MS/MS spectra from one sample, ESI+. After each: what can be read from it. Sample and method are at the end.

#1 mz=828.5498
103.0743, 72 [C5H11O2+];
106.1389, 50;
133.0854, 205;
147.1014, 71 [C7H15O3+];
151.0753, 45 [C9H11O2+];
163.0754, 44 [C10H11O2+];
177.1124, 126;
184.0722, 1000;
205.1386, 101;
208.1599, 58;
277.8969, 50;
281.0979, 46 [C21H13O+];
352.8960, 45;
625.9791, 44;
639.4020, 56 [C35H60O8P+ (loss of C13H19N)];
698.4773, 50;
722.4421, 44;
767.4988, 46 [C46H72O7P+ (loss of C2H7NO)]
Annotation: PC 40:9, C48H78NO8P, [M+H]+; phosphatidylcholine by its class-specific fragments. It comes off at 9.1 min.

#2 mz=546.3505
104.1078, 265 [C5H14NO+];
146.9817, 236 [C2H5NaO4P+];
341.3037, 206 [C21H41O3+];
342.3064, 49;
487.2788, 1000 [C23H45NaO7P+ (loss of C3H9N)];
488.2819, 248;
546.3536, 116 [precursor]
Annotation: Lipid LPC 18:0 (C26H54NO7P, [M+Na]+), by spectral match. Branching and the place of the chain on the backbone are not determined. It comes off at 7.2 min.

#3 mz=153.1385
80.0597, 56;
83.0625, 50;
92.0503, 39;
96.0819, 205 [C6H10N+ (loss of C3H7N)];
97.0799, 85;
98.0838, 228;
107.0715, 63;
109.0751, 118 [C6H9N2+ (loss of C3H8)];
111.0928, 715 [C6H11N2+ (loss of C3H6)];
112.0970, 105;
121.0757, 46;
123.0910, 71 [C7H11N2+ (loss of C2H6)];
125.1070, 154 [C7H13N2+ (loss of C2H4)];
137.1087, 87 [C8H13N2+ (loss of CH4)];
138.1122, 77;
153.1384, 1000 [precursor]
Annotation: Level 3: C9H16N2 | [M+H]+ | 1,8-Diazabicyclo[5.4.0]undec-7-ene or isomer | C1CCC2=NCCCN2CC1. It comes off at 13.2 min.

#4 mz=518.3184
86.0975, 69 [C5H12N+];
104.1077, 190 [C5H14NO+];
124.9993, 51;
146.9815, 428 [C2H5NaO4P+];
184.0721, 1000;
185.0748, 47;
313.2716, 399;
314.2736, 70;
459.2440, 118;
518.3180, 52 [precursor]
Annotation: Composition C24H50NNaO7P+; not identified further. Estimated probability 1.00. It comes off at 6.5 min.

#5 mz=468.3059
86.0333, 38;
86.0977, 64 [C5H12N+];
88.1058, 34;
104.1050, 250;
117.0523, 39;
125.0021, 106;
163.9807, 39;
166.0631, 43 [C5H13NO3P+];
184.0745, 1000;
199.0177, 35;
204.1089, 33;
239.0934, 37;
270.9593, 33;
285.2417, 37 [C17H33O3+ (loss of C5H14NO4P)];
337.2015, 35;
468.3063, 61 [precursor]
Annotation: LPC 14:0, C22H46NO7P, [M+H]+ (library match). The spectrum gives chain length, not branching or attachment site. It comes off at 6.0 min.

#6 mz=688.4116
79.0591, 38;
104.1101, 77;
184.0722, 1000;
230.0589, 48;
283.9865, 35;
309.1164, 43;
313.2682, 38;
487.2840, 72;
488.2997, 36;
505.3551, 104;
513.2414, 38;
524.3677, 59;
546.3499, 158 [C26H54NNaO7P+ (loss of C7H10O3)];
547.3538, 35;
572.3353, 34;
629.3419, 47 [C30H55NaO10P+ (loss of C3H9N)];
630.3427, 40;
672.3789, 39
Annotation: Composition C33H64NNaO10P+; not identified further. This ion alone may not settle the call. Estimated probability 0.90. It comes off at 7.3 min.

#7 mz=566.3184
86.0964, 55 [C5H12N+];
104.1066, 280 [C5H14NO+];
133.1005, 53 [C10H13+];
145.0999, 31;
146.9811, 78 [C2H5NaO4P+];
184.0365, 59;
184.0730, 1000;
207.9956, 61;
361.2662, 35;
385.2663, 65;
398.2609, 34;
481.2342, 101 [C23H39NaO7P+ (loss of C5H11N)];
507.2408, 79;
508.2475, 33
Annotation: Composition C28H50NNaO7P+; not identified further. Likely class: Glycerophospholipids. Estimated probability 1.00. It comes off at 6.5 min.

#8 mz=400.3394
85.0299, 1000;
95.0877, 33;
109.1032, 38;
144.1031, 179 [C7H14NO2+];
239.2356, 51 [C16H31O+ (loss of C7H15NO3)];
341.2688, 60 [C20H37O4+ (loss of C3H9N)];
400.3401, 173 [precursor]
Annotation: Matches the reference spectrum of CAR 16:0: C23H45NO4, ion [M+H]+. It comes off at 7.2 min.

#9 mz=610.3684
184.0729, 1000;
185.0694, 62;
234.0844, 31;
337.2506, 127 [C17H38O4P+];
423.2981, 31;
462.2704, 230;
463.2650, 56;
480.2764, 52 [C22H43NO8P+ (loss of C7H14O2)];
498.2932, 46
Annotation: Likely formula C29H56NO10P ([M+H]+, ion C29H57NO10P+). Likely class: Glycerophospholipids. Estimated probability 0.92. It comes off at 7.1 min.

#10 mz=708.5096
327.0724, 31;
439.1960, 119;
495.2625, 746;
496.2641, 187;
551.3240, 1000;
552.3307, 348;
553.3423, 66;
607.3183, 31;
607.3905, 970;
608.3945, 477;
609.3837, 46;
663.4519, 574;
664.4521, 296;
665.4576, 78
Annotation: Not annotated. It comes off at 12.0 min.

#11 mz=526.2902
95.0852, 155 [C7H11+];
98.9863, 164;
131.0874, 257;
132.0907, 124;
145.1051, 111;
159.1199, 112;
171.1193, 156;
184.0739, 1000;
185.0770, 681;
186.0765, 466 [C8H12NO4+];
187.0755, 166 [C12H11O2+];
195.0021, 117;
198.0542, 124;
354.2807, 206 [C24H36NO+ (loss of C3H9O6P)];
385.2731, 403;
463.2149, 117;
481.2329, 348 [C25H38O7P+ (loss of C2H7N)];
523.3419, 107
Annotation: Composition C27H45NO7P+; not identified further. Estimated probability 1.00. It comes off at 6.4 min.

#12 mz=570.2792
91.0555, 110 [C7H7+];
98.9849, 120 [H4O4P+];
104.1082, 271 [C5H14NO+];
107.0859, 54 [C8H11+];
124.9997, 89 [C2H6O4P+];
131.0867, 115 [C10H11+];
133.1020, 89 [C10H13+];
145.1003, 92 [C11H13+];
146.9826, 121;
147.1179, 62 [C11H15+];
171.1168, 64 [C13H15+];
184.0719, 1000;
207.9962, 128;
227.1767, 55;
361.2672, 52;
385.2710, 245;
386.2733, 82;
481.2316, 55
Annotation: Likely formula C28H44NO9P ([M+H]+, ion C28H45NO9P+). Estimated probability 0.91. It comes off at 6.5 min.

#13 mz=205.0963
89.0414, 152;
91.0556, 601 [C7H7+ (loss of C4H6N2O2)];
105.0713, 108 [C8H9+ (loss of C3H4N2O2)];
115.0358, 92;
115.0549, 689 [C9H7+ (loss of C2H6N2O2)];
116.0568, 185;
117.0579, 318 [C8H7N+•];
118.0655, 933 [C8H8N+ from *c1c[nH]c2ccccc12];
119.0691, 150;
130.0644, 401 [C9H8N+ indolylmethyl (quinolinium)];
131.0710, 108;
132.0791, 171;
142.0643, 503 [C10H8N+ (loss of CH5NO2)];
143.0737, 1000 [C10H9N+•];
144.0804, 449 [C10H10N+ (loss of CH3NO2)];
146.0597, 136 [C9H8NO+ (loss of C2H5NO)];
155.0606, 95 [C10H7N2+ (loss of CH6O2)];
160.0735, 111
Annotation: Tryptophan, C11H12N2O2, [M+H]+, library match (level 2). SMILES NC(Cc1c[nH]c2ccccc12)C(=O)O Regioisomers cannot be ruled out by MS2. It comes off at 2.3 min.

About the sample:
Organism or sample type: Mus musculus
Acquired on: maXis 4G
Study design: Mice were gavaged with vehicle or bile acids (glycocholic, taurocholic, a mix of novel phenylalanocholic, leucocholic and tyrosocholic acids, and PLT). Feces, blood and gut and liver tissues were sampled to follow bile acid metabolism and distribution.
Sample metadata: material: blood; extract: methanol-water (7:3); treatment: vehicle
Title: Bile acids gavage experiment
Tags: bile acids, mice
